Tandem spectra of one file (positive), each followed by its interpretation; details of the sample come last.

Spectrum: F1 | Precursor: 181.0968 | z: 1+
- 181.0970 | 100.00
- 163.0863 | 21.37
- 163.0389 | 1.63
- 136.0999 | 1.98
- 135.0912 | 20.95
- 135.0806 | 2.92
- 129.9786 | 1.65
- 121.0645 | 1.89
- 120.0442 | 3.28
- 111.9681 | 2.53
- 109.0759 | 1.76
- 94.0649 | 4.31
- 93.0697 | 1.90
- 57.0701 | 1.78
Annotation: Ion formula C9H13N2O2+; adduct and structure open. Observed at 2.1 min.
Peak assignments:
- 57.0701 = C4H9+
- 93.0697 = C7H9+ loss of C2H4N2O2
- 94.0649 = C6H8N+ loss of C3H5NO2
- 109.0759 = C6H9N2+ loss of C3H4O2
- 120.0442 = C7H6NO+ loss of C2H7NO
- 121.0645 = C8H9O+ loss of CH4N2O
- 135.0912 = C8H11N2+ loss of CH2O2
- 163.0863 = C9H11N2O+ loss of H2O
- 181.0970 = precursor

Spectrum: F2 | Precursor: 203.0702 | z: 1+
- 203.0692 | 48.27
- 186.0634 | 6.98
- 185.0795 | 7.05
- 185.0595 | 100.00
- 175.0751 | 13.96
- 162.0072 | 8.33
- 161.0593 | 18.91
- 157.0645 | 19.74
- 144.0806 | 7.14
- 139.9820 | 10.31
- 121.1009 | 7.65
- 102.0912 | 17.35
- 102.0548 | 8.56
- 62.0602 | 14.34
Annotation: Ion formula C12H11O3+; adduct and structure open. Observed at 2.0 min.
Peak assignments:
- 157.0645 = C11H9O+ loss of CH2O2
- 161.0593 = C10H9O2+ loss of C2H2O
- 175.0751 = C11H11O2+ loss of CO
- 185.0595 = C12H9O2+ loss of H2O
- 203.0692 = precursor

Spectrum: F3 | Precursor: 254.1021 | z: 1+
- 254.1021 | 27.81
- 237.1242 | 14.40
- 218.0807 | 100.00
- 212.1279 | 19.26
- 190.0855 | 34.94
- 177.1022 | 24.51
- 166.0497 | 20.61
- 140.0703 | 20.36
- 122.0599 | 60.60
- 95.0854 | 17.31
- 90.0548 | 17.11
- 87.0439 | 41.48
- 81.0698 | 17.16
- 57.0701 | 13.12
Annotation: Ion formula C12H16NO5+; adduct and structure open. Observed at 2.0 min.
Peak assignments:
- 57.0701 = C4H9+
- 81.0698 = C6H9+
- 87.0439 = C4H7O2+
- 90.0548 = C3H8NO2+
- 95.0854 = C7H11+
- 122.0599 = C7H8NO+
- 140.0703 = C7H10NO2+
- 166.0497 = C8H8NO3+ loss of C4H8O2
- 190.0855 = C11H12NO2+ loss of CH2O2 + H2O
- 218.0807 = C12H12NO3+ loss of 2 H2O
- 254.1021 = precursor
Structure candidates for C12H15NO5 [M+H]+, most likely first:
- O=Cc1ccc2n1CC1(CC(O)C(O)CO1)OC2: 12%
- something else: 88%

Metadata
Sample origin: Alternaria
MS platform: Q Exactive
Time: 3 weeks
Extract: ethyl acetate
Method: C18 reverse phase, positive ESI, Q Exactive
Material: fungal culture extract
Data set: Chemical and Genetic Fungal Diversity
